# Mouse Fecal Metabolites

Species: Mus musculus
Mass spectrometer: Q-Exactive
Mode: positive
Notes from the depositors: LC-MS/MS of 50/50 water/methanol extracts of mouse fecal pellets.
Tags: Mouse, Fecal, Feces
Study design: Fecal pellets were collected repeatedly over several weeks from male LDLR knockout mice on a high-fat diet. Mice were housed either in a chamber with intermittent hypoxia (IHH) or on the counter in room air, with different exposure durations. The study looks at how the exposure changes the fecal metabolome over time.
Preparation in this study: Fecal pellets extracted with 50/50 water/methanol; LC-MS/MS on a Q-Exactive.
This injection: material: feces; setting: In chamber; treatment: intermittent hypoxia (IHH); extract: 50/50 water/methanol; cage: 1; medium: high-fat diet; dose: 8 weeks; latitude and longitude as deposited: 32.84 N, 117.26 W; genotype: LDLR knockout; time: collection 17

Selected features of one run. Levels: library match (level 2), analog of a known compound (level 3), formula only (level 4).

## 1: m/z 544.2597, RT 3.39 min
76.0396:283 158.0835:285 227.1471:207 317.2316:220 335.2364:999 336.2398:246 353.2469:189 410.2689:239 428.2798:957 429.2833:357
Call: C26H42NO9S+; most likely C26H41NO9S as [M+H]+. No structure assigned. Class: Steroids and steroid derivatives. Estimated probability 0.95.
Possible structures for C26H41NO9S [M+H]+ (probability): CC(CCC(=O)NCC(=O)O)C1CCC2C3C(=O)CC4CC(OS(=O)(=O)O)CCC4(C)C3CC(O)C12C (in silico) (0.08); CC(CCC(=O)NCC(=O)O)C1CCC2C3C(=O)CC4CC(O)CCC4(C)C3CC(OS(=O)(=O)O)C12C (in silico) (0.03); other (0.89)
Peak formulas, by exact mass: 428.2798 C23H40O7+•; 353.2469 C24H33O2+ loss of C2H9NO7S; 335.2364 C24H31O+; 227.1471 C13H23OS+; 76.0396 C2H6NO2+

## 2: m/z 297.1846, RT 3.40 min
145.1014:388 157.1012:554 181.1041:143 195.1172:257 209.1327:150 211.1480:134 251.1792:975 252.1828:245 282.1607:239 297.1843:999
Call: Ion formula C20H25O2+; adduct and structure open. Estimated probability 1.00.
Peak formulas, by exact mass: 297.1843 C20H25O2+ (precursor); 282.1607 C19H22O2+•; 251.1792 C19H23+ loss of CH2O2; 211.1480 C16H19+ loss of C4H6O2; 209.1327 C16H17+ loss of C4H8O2; 195.1172 C15H15+ loss of C5H10O2; 157.1012 C12H13+ loss of C8H12O2; 145.1014 C11H13+ loss of C9H12O2

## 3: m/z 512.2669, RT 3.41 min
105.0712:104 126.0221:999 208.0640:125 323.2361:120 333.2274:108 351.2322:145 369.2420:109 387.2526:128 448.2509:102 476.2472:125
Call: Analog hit: taurohyocholic acid | CC(CCC(=O)NCCS(=O)(=O)O)C1CCC2C3C(O)C(O)C4CC(O)CCC4(C)C3CCC12C | [M+H-2H2O]+ | delta +31.9898 | +O2. That gives C26H42NO7S+. The formula is firmer than the structure.
Peak formulas, by exact mass: 387.2526 C24H35O4+ loss of C2H7NO3S; 369.2420 C24H33O3+ loss of C2H9NO4S; 351.2322 C24H31O2+ loss of C2H11NO5S; 208.0640 C7H14NO4S+; 126.0221 C2H8NO3S+

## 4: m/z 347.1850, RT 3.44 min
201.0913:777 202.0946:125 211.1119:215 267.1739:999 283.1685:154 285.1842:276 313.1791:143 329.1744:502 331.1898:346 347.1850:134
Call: Ion formula C20H27O5+; adduct and structure open. Estimated probability 1.00.
Peak formulas, by exact mass: 347.1850 C20H27O5+ (precursor); 329.1744 C20H25O4+ loss of H2O; 285.1842 C19H25O2+ loss of CH2O3; 283.1685 C19H23O2+ loss of CH2O2 + H2O; 267.1739 C19H23O+ loss of CH4O4; 211.1119 C15H15O+ loss of C5H12O4; 201.0913 C13H13O2+ loss of C7H14O3

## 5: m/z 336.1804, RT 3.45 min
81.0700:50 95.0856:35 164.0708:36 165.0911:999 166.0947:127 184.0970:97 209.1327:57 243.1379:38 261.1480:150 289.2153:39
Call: Ion formula C18H26NO5+; adduct and structure open. Class: Carboxylic acids and derivatives. Estimated probability 1.00.
Peak formulas, by exact mass: 261.1480 C16H21O3+ loss of C2H5NO2; 209.1327 C16H17+ loss of C2H9NO5; 184.0970 C9H14NO3+ loss of C9H12O2; 165.0911 C10H13O2+ loss of C8H13NO3; 81.0700 C6H9+

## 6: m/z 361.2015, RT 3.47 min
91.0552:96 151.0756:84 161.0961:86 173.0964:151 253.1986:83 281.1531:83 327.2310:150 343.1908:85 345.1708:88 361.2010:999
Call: Ion formula C21H29O5+; adduct and structure open. Estimated probability 0.99.
Possible structures for C21H28O5 [M+H]+ (probability): CC12OCC3OC4=C5CC=C6CC(O)C(O)CC6(C)C5CCC4(CO1)C32 (0.06); CC12CCC(=O)C=C1CCC1C2C(O)CC2(C)C1CC1OC12C(=O)CO (0.03); Aldosterone, CC12CCC(=O)C=C1CCC1C2C(O)CC2(C=O)C(C(=O)CO)CCC12 (0.03); other (0.88)
Peak formulas, by exact mass: 361.2010 C21H29O5+ (precursor); 345.1708 C20H25O5+ loss of CH4; 343.1908 C21H27O4+ loss of H2O; 281.1531 C19H21O2+ loss of C2H8O3; 173.0964 C12H13O+ loss of C9H16O4; 161.0961 C11H13O+; 151.0756 C9H11O2+; 91.0552 C7H7+

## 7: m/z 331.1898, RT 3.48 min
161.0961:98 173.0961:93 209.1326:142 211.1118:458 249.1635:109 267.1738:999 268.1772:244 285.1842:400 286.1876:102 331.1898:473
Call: Ion formula C20H27O4+; adduct and structure open. Class: Prenol lipids. Estimated probability 1.00.
Peak formulas, by exact mass: 331.1898 C20H27O4+ (precursor); 285.1842 C19H25O2+ loss of CH2O2; 267.1738 C19H23O+ loss of CH2O2 + H2O; 249.1635 C19H21+ loss of CH6O4; 211.1118 C15H15O+ loss of C5H12O3; 209.1326 C16H17+ loss of C4H10O4; 173.0961 C12H13O+ loss of C8H14O3; 161.0961 C11H13O+ loss of C9H14O3

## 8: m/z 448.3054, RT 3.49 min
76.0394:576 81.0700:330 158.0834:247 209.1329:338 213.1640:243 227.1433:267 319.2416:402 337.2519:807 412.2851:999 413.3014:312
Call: Ion formula C26H42NO5+; adduct and structure open. Class: Steroids and steroid derivatives. Estimated probability 1.00.
Peak formulas, by exact mass: 412.2851 C26H38NO3+ loss of 2 H2O; 337.2519 C24H33O+ loss of C2H9NO4; 319.2416 C24H31+ loss of C2H11NO5; 227.1433 C16H19O+; 213.1640 C16H21+; 209.1329 C16H17+; 81.0700 C6H9+; 76.0394 C2H6NO2+

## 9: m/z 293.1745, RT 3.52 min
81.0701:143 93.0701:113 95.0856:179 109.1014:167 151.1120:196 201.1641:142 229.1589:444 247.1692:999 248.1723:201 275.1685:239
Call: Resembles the [M+H]+ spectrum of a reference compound (CC(C(=O)O)=C1CCC2(C)CCC(O)C(C)C2C1=O, m/z 267.1591); the precursor differs by +C2H2. Ion C17H25O4+, neutral C17H24O4. The link is tentative.
Peak formulas, by exact mass: 247.1692 C16H23O2+ loss of CH2O2; 229.1589 C16H21O+ loss of CH2O2 + H2O; 201.1641 C15H21+ loss of C2H4O4; 151.1120 C10H15O+ loss of C7H10O3; 109.1014 C8H13+ loss of C9H12O4; 95.0856 C7H11+ loss of C10H14O4; 93.0701 C7H9+; 81.0701 C6H9+

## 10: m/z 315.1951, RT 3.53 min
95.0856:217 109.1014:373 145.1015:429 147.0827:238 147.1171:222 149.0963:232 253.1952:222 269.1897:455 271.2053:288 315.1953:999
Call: Ion formula C20H27O3+; adduct and structure open. Estimated probability 1.00.
Peak formulas, by exact mass: 315.1953 C20H27O3+ (precursor); 271.2053 C19H27O+ loss of CO2; 269.1897 C19H25O+ loss of CH2O2; 253.1952 C19H25+ loss of CH2O3; 149.0963 C10H13O+ loss of C10H14O2; 147.1171 C11H15+ loss of C9H12O3; 145.1015 C11H13+ loss of C9H14O3; 109.1014 C8H13+; 95.0856 C7H11+

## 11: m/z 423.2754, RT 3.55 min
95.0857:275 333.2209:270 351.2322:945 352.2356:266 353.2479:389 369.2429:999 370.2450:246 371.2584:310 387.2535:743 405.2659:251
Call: C24H39O6+; most likely C24H38O6 as [M+H]+. No structure assigned. Class: Steroids and steroid derivatives. Estimated probability 0.95.
Possible structures for C24H38O6 [M+H]+ (probability): CC(CCC(=O)O)C1CCC2C3C(O)CC4CC(O)CCC4(C)C3C(=O)C(O)C12C (0.23); CC(CCC(=O)O)C1CCC2C3C(=O)C(O)C4CC(O)CCC4(C)C3CC(O)C12C (0.14); CC(CCC(=O)O)C1CCC2C3C(O)CC4CC(O)CCC4(C)C3(O)CC(=O)C12C (0.04); other (0.59)
Peak formulas, by exact mass: 405.2659 C24H37O5+ loss of H2O; 387.2535 C24H35O4+ loss of 2 H2O; 369.2429 C24H33O3+ loss of 3 H2O; 351.2322 C24H31O2+ loss of H8O4; 333.2209 C24H29O+ loss of H10O5; 95.0857 C7H11+

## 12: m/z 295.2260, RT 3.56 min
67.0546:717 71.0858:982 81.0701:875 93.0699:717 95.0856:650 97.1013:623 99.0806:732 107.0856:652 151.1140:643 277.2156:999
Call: Ion formula C18H31O3+; adduct and structure open. Estimated probability 1.00.
Peak formulas, by exact mass: 277.2156 C18H29O2+ loss of H2O; 107.0856 C8H11+ loss of C10H20O3; 99.0806 C6H11O+ loss of C12H20O2; 97.1013 C7H13+ loss of C11H18O3; 95.0856 C7H11+; 93.0699 C7H9+; 81.0701 C6H9+; 71.0858 C5H11+; 67.0546 C5H7+

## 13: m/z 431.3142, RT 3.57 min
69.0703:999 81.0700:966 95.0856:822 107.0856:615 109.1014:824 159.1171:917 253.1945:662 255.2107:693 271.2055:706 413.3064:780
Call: Ion formula C27H43O4+; adduct and structure open. Estimated probability 0.99.
Peak formulas, by exact mass: 413.3064 C27H41O3+ loss of H2O; 271.2055 C19H27O+ loss of C8H16O3; 255.2107 C19H27+ loss of C8H16O4; 253.1945 C19H25+ loss of C8H18O4; 159.1171 C12H15+; 109.1014 C8H13+; 107.0856 C8H11+; 95.0856 C7H11+; 81.0700 C6H9+; 69.0703 C5H9+

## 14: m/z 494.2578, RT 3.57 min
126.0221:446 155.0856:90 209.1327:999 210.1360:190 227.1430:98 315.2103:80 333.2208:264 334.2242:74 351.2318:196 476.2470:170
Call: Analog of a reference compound (CC(CCC(=O)NCCS(=O)(=O)O)C1CCC2C3C=CC4CC(=O)CCC4(C)C3CC(O)C12C); mass difference -2.0157, -H2. Likely C26H39NO6S, observed as [M+H]+. The scaffold is a hypothesis.
Peak formulas, by exact mass: 476.2470 C26H38NO5S+ loss of H2O; 351.2318 C24H31O2+ loss of C2H9NO4S; 333.2208 C24H29O+ loss of C2H11NO5S; 315.2103 C24H27+ loss of C2H13NO6S; 227.1430 C16H19O+; 209.1327 C16H17+; 155.0856 C12H11+; 126.0221 C2H8NO3S+

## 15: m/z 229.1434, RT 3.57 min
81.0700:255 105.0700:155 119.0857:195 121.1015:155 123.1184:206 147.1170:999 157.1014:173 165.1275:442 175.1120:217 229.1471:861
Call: No confident match or formula.

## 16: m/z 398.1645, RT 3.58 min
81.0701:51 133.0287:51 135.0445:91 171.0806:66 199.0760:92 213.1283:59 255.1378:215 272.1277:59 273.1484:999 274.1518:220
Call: Ion formula C19H28NO6S+; adduct and structure open. Estimated probability 0.91.
Peak formulas, by exact mass: 273.1484 C17H21O3+ loss of C2H7NO3S; 272.1277 C16H18NO3+ loss of C3H10O3S; 255.1378 C17H19O2+ loss of C2H9NO4S; 213.1283 C15H17O+ loss of C4H11NO5S; 199.0760 C13H11O2+ loss of C6H17NO4S; 171.0806 C12H11O+; 135.0445 C8H7O2+; 133.0287 C8H5O2+; 81.0701 C6H9+

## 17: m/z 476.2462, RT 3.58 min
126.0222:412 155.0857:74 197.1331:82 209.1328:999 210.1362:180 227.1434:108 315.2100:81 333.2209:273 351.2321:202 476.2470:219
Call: Ion formula C26H38NO5S+; adduct and structure open. Class: Steroids and steroid derivatives. Estimated probability 0.95.
Peak formulas, by exact mass: 476.2470 C26H38NO5S+ (precursor); 351.2321 C24H31O2+ loss of C2H7NO3S; 333.2209 C24H29O+ loss of C2H9NO4S; 315.2100 C24H27+ loss of C2H11NO5S; 227.1434 C16H19O+; 209.1328 C16H17+; 197.1331 C15H17+; 155.0857 C12H11+; 126.0222 C2H8NO3S+

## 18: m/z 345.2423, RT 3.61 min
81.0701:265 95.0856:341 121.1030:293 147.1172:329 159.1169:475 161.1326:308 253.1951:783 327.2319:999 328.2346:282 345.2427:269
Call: Level 3: related to the [M+H-H2O]+ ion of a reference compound, CC1(C(=O)O)CCCC2(C)C1CCC13CC(CCC21)C1(CO)OC31, with +C2H4 (+28.0313 Da). That gives C22H33O3+. Treat the relationship as a lead only.
Peak formulas, by exact mass: 345.2427 C22H33O3+ (precursor); 327.2319 C22H31O2+ loss of H2O; 253.1951 C19H25+ loss of C3H8O3; 161.1326 C12H17+ loss of C10H16O3; 159.1169 C12H15+ loss of C10H18O3; 147.1172 C11H15+ loss of C11H18O3; 95.0856 C7H11+; 81.0701 C6H9+

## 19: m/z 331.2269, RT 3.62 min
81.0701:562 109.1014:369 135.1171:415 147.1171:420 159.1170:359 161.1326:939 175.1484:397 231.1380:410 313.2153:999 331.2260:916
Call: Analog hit: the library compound | CC(CC(=O)O)C1CCC2C3CC(O)C4CC(O)CCC4(C)C3CCC12C | [M+H-H2O]+ | delta -30.0470 | -C2H6. Ion formula C21H31O3+. The link is tentative.
Peak formulas, by exact mass: 331.2260 C21H31O3+ (precursor); 313.2153 C21H29O2+ loss of H2O; 231.1380 C15H19O2+ loss of C6H12O; 175.1484 C13H19+ loss of C8H12O3; 161.1326 C12H17+ loss of C9H14O3; 159.1170 C12H15+ loss of C9H16O3; 147.1171 C11H15+ loss of C10H16O3; 135.1171 C10H15+ loss of C11H16O3; 109.1014 C8H13+

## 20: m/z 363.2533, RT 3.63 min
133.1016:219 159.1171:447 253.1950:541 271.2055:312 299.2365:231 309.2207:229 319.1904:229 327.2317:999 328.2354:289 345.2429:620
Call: C22H35O4+; most likely C22H34O4 as [M+H]+. No structure assigned. Class: Steroids and steroid derivatives. Estimated probability 0.82.
Possible structures (probability): Dinorhyocholic acid, CC(C(=O)O)C1CCC2C3C(O)C(O)C4CC(O)CCC4(C)C3CCC12C as [M+H-H2O]+ (0.12); CC1C(=O)OC2CC3C4CCC5CC(O)C(O)CC5(C)C4CCC3(C)C21 as [M+H]+ (0.09); CC(C(=O)O)C1CCC2C3CCC4CC(O)CCC4(C)C3C(=O)CC12C as [M+H]+ (0.08); Dinoravicholic acid, CC(C(=O)O)C1C(O)CC2C3C(O)CC4CC(O)CCC4(C)C3CCC21C as [M+H-H2O]+ (0.07); other (0.64)
Peak formulas, by exact mass: 345.2429 C22H33O3+ loss of H2O; 327.2317 C22H31O2+ loss of 2 H2O; 319.1904 C19H27O4+ loss of C3H8; 309.2207 C22H29O+ loss of 3 H2O; 299.2365 C21H31O+ loss of CH2O2 + H2O; 271.2055 C19H27O+ loss of C3H8O3; 253.1950 C19H25+ loss of C3H10O4; 159.1171 C12H15+; 133.1016 C10H13+

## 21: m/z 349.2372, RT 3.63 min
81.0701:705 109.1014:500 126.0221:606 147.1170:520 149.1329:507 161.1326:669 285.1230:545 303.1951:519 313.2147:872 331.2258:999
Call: Ion formula C21H33O4+; adduct and structure open. Estimated probability 1.00.
Peak formulas, by exact mass: 331.2258 C21H31O3+ loss of H2O; 313.2147 C21H29O2+ loss of 2 H2O; 303.1951 C19H27O3+ loss of C2H6O; 161.1326 C12H17+ loss of C9H16O4; 149.1329 C11H17+; 147.1170 C11H15+; 109.1014 C8H13+; 81.0701 C6H9+

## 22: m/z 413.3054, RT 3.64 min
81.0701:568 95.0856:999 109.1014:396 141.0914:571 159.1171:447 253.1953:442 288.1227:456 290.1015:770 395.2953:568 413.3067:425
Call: Ion formula C27H41O3+; adduct and structure open. Class: Steroids and steroid derivatives. Estimated probability 1.00.
Peak formulas, by exact mass: 413.3067 C27H41O3+ (precursor); 395.2953 C27H39O2+ loss of H2O; 253.1953 C19H25+ loss of C8H16O3; 159.1171 C12H15+; 141.0914 C8H13O2+; 109.1014 C8H13+; 95.0856 C7H11+; 81.0701 C6H9+

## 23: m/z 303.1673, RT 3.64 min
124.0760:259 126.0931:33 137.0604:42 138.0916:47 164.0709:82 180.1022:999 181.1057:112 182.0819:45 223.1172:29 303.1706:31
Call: Not annotated.

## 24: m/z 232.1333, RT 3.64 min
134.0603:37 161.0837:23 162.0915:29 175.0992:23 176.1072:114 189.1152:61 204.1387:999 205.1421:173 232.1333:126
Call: Ion formula C14H18NO2+; adduct and structure open. Estimated probability 1.00.
Peak formulas, by exact mass: 232.1333 C14H18NO2+ (precursor); 204.1387 C13H18NO+ loss of CO; 176.1072 C11H14NO+ loss of C3H4O

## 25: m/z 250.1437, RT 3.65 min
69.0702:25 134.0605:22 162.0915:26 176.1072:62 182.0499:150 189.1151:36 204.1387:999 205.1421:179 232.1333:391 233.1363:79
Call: Ion formula C14H20NO3+; adduct and structure open. Estimated probability 1.00.
Peak formulas, by exact mass: 232.1333 C14H18NO2+ loss of H2O; 204.1387 C13H18NO+ loss of CH2O2; 176.1072 C11H14NO+ loss of C3H6O2

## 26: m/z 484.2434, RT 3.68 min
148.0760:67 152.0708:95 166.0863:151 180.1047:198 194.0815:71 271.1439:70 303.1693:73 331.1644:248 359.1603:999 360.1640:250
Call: C26H34N3O6+; most likely C26H33N3O6 as [M+H]+. No structure assigned. Class: Tetrapyrroles and derivatives. Estimated probability 0.92.
Peak formulas, by exact mass: 359.1603 C19H23N2O5+ loss of C7H11NO; 331.1644 C18H23N2O4+ loss of C8H11NO2; 303.1693 C17H23N2O3+ loss of C9H11NO3; 271.1439 C16H19N2O2+; 194.0815 C10H12NO3+; 166.0863 C9H12NO2+; 152.0708 C8H10NO2+; 148.0760 C9H10NO+

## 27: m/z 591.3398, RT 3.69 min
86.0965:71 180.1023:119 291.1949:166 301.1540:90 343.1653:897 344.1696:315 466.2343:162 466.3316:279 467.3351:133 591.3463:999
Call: Not annotated.

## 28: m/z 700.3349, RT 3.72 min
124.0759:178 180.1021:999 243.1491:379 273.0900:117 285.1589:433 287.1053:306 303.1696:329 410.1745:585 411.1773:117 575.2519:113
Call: C35H50N5O8S+; most likely C35H49N5O8S as [M+H]+. No structure assigned. Class: Tetrapyrroles and derivatives. Estimated probability 0.93.
Possible structures for C35H49N5O8S [M+H]+ (probability): CCC1=C(C)C(Cc2[nH]c(Cc3[nH]c(CC4NC(=O)C(C)=C4CC)c(C)c3CCC(=O)O)c(CCC(=O)NCCS(=O)(=O)O)c2C)NC1=O (in silico) (0.06); CCC1=C(C)C(Cc2[nH]c(Cc3[nH]c(CC4NC(=O)C(C)=C4CC)c(C)c3CCC(=O)NCCS(=O)(=O)O)c(CCC(=O)O)c2C)NC1=O (in silico) (0.05); other (0.89)
Peak formulas, by exact mass: 575.2519 C28H39N4O7S+ loss of C7H11NO; 410.1745 C19H28N3O5S+; 303.1696 C17H23N2O3+; 243.1491 C15H19N2O+; 180.1021 C10H14NO2+; 124.0759 C7H10NO+

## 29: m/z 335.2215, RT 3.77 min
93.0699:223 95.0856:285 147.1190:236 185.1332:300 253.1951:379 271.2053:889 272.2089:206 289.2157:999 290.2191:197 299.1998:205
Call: C20H31O4+; most likely C20H30O4 as [M+H]+. No structure assigned. Estimated probability 0.95.
Possible structures for C20H30O4 [M+H]+ (probability): Agathic acid, C=C1CCC2C(C)(C(=O)O)CCCC2(C)C1CCC(C)=CC(=O)O (0.17); C=CC1(C)CC(O)C2(CCC3C(C)(C(=O)O)CCCC3(C)C2=O)C1 (0.11); CC1(C(=O)O)CCCC2(C)C3CCC4CC3(CCC12)CC4C(=O)O (0.07); other (0.65)
Peak formulas, by exact mass: 299.1998 C20H27O2+ loss of 2 H2O; 289.2157 C19H29O2+ loss of CH2O2; 271.2053 C19H27O+ loss of CH2O2 + H2O; 253.1951 C19H25+ loss of CH6O4; 185.1332 C14H17+ loss of C6H14O4; 95.0856 C7H11+; 93.0699 C7H9+

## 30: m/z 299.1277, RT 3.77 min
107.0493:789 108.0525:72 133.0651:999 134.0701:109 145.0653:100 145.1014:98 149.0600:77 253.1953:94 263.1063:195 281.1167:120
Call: Tentative: Enterolactone (C18H18O4, [M+H]+), O=C1OCC(Cc2cccc(O)c2)C1Cc1cccc(O)c1, or a close isomer. Belongs to Furanoid lignans.
Peak formulas, by exact mass: 281.1167 C18H17O3+ loss of H2O; 263.1063 C18H15O2+ loss of 2 H2O; 149.0600 C9H9O2+ loss of C9H10O2; 145.0653 C10H9O+ loss of C8H10O3; 133.0651 C9H9O+ loss of C9H10O3; 107.0493 C7H7O+ loss of C11H12O3
